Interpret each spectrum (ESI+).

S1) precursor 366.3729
moz:62.908; height:192
moz:65.069; height:164
moz:89.890; height:223
moz:129.143; height:171
moz:284.295; height:6030; ion:C18H38NO+ (loss of C6H10)
moz:301.690; height:499
moz:366.373; height:10000; ion:precursor
Call: Ion formula C24H48NO+; adduct and structure open. tR 834 s.
Ranked candidates for C24H47NO [M+H]+: 0.17 N-cyclohexyloctadecanamide, CCCCCCCCCCCCCCCCCC(=O)NC1CCCCC1; 0.03 N-(3-ethylcyclobutyl)octadecanamide, CCCCCCCCCCCCCCCCCC(=O)NC1CC(CC)C1; 0.80 none of these

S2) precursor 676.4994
moz:60.045; height:846; ion:C2H6NO+
moz:67.055; height:373
moz:81.070; height:424; ion:C6H9+
moz:83.086; height:530; ion:C6H11+
moz:92.029; height:315
moz:95.086; height:634; ion:C7H11+
moz:109.102; height:534; ion:C8H13+
moz:129.105; height:314
moz:216.196; height:966; ion:C12H26NO2+
moz:220.929; height:648
moz:220.951; height:967
moz:220.964; height:1483
moz:220.974; height:608
moz:253.991; height:354
moz:255.099; height:293
moz:266.284; height:2026; ion:C18H36N+
moz:284.294; height:2345; ion:C18H38NO+
moz:301.695; height:466
moz:364.291; height:339
moz:425.310; height:332
moz:464.445; height:915
moz:473.138; height:322
moz:482.457; height:10000; ion:C30H60NO3+
moz:500.467; height:3750; ion:C30H62NO4+
Call: Likely formula C36H69NO10 ([M+H]+, ion C36H70NO10+). tR 843 s.
Ranked candidates for C36H69NO10 [M+H]+: 0.19 CCCCCCCCCCCCCCCC(O)C(COC1OC(C(=O)O)C(O)C(O)C1O)NC(=O)C(O)CCCCCCCCCC (in silico); 0.81 none of these

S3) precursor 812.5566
moz:57.071; height:961; ion:C4H9+
moz:69.070; height:420; ion:C5H9+
moz:71.005; height:248
moz:71.086; height:1316; ion:C5H11+
moz:81.070; height:680; ion:C6H9+
moz:83.086; height:605; ion:C6H11+
moz:85.102; height:853; ion:C6H13+
moz:95.086; height:971; ion:C7H11+
moz:97.102; height:526; ion:C7H13+
moz:109.101; height:573; ion:C8H13+
moz:117.004; height:227
moz:121.006; height:229
moz:123.117; height:439; ion:C9H15+
moz:123.964; height:259
moz:127.039; height:381
moz:221.757; height:253
moz:239.237; height:1010; ion:C16H31O+
moz:298.275; height:307
moz:301.691; height:1365
moz:313.273; height:10000; ion:C19H37O3+
moz:435.656; height:229
moz:465.252; height:644; ion:C22H41O8S+
moz:538.605; height:279
moz:539.288; height:1097; ion:C25H47O10S+
moz:541.590; height:231
moz:546.927; height:258
moz:551.503; height:3545; ion:C35H67O4+
moz:774.982; height:302
Call: SQDG 16:0_16:0, C41H78O12S, [M+NH4]+; sulfoquinovosyldiacylglycerol by its class-specific fragments. tR 845 s.

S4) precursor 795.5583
moz:57.071; height:188
moz:61.029; height:227; ion:C2H5O2+
moz:67.055; height:152
moz:69.034; height:143
moz:71.086; height:245; ion:C5H11+
moz:73.029; height:241; ion:C3H5O2+
moz:81.070; height:285; ion:C6H9+
moz:83.086; height:189
moz:85.029; height:337; ion:C4H5O2+
moz:85.102; height:185
moz:91.040; height:469; ion:C3H7O3+
moz:95.086; height:352; ion:C7H11+
moz:97.029; height:355; ion:C5H5O2+
moz:101.024; height:119
moz:109.029; height:133
moz:109.101; height:248; ion:C8H13+
moz:127.039; height:200
moz:185.042; height:120
moz:239.237; height:203
moz:243.084; height:495; ion:C9H16NaO6+
moz:298.273; height:121
moz:301.682; height:203
moz:301.703; height:345
moz:313.273; height:637; ion:C19H37O3+
moz:321.240; height:151
moz:497.308; height:5254; ion:C25H46NaO8+
moz:539.319; height:2235; ion:C27H48NaO9+
moz:795.559; height:10000; ion:precursor
Call: Likely formula C43H80O11 ([M+Na]+, ion C43H80NaO11+). tR 850 s.

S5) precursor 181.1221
moz:57.071; height:121; ion:C4H9+
moz:81.070; height:161; ion:C6H9+
moz:88.953; height:109
moz:93.070; height:318; ion:C7H9+ (loss of C4H8O2)
moz:95.086; height:368; ion:C7H11+ (loss of C4H6O2)
moz:107.086; height:557; ion:C8H11+ (loss of C3H6O2)
moz:111.969; height:1153
moz:116.972; height:570
moz:121.065; height:136; ion:C8H9O+ (loss of C3H8O)
moz:121.101; height:614; ion:C9H13+ (loss of C2H4O2)
moz:123.081; height:164; ion:C8H11O+ (loss of C3H6O)
moz:125.060; height:125; ion:C7H9O2+ (loss of C4H8)
moz:129.979; height:635
moz:135.081; height:246; ion:C9H11O+ (loss of C2H6O)
moz:135.117; height:1242; ion:C10H15+ (loss of CH2O2)
moz:139.075; height:264; ion:C8H11O2+ (loss of C3H6)
moz:139.924; height:97
moz:139.963; height:394
moz:139.988; height:277
moz:145.101; height:331; ion:C11H13+ (loss of 2 H2O)
moz:148.961; height:98
moz:153.127; height:102; ion:C10H17O+ (loss of CO)
moz:157.934; height:97
moz:157.974; height:457
moz:163.075; height:192
moz:163.112; height:1238; ion:C11H15O+ (loss of H2O)
moz:164.071; height:249
moz:181.122; height:10000; ion:precursor
Call: Ion formula C11H17O2+; adduct and structure open. tR 915 s.
Ranked candidates for C11H16O2 [M+H]+: 0.35 Dihydroactinidiolide, CC1(C)CCCC2(C)OC(=O)C=C12; 0.65 none of these

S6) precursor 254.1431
moz:123.966; height:712
moz:177.997; height:549
moz:198.081; height:8452; ion:C7H12N5S+ (loss of C4H8)
moz:216.896; height:598
moz:236.071; height:2004
moz:254.143; height:10000; ion:precursor
Call: [M+H]+ of C11H19N5S: Irgarol, CSc1nc(NC2CC2)nc(NC(C)(C)C)n1. tR 949 s.
Ranked candidates for C11H19N5S [M+H]+: 0.94 Irgarol, CSc1nc(NC2CC2)nc(NC(C)(C)C)n1; 0.06 none of these

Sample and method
Organism listed for the study: Synechococcus and Environmental
Instrument: Q-Exactive HF
Preparation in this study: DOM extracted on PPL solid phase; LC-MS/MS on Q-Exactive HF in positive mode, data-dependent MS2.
Sample: method: Q-Exactive HF, positive mode, MS2
Data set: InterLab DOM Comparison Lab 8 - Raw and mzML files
Tags: InterLab DOM Samples
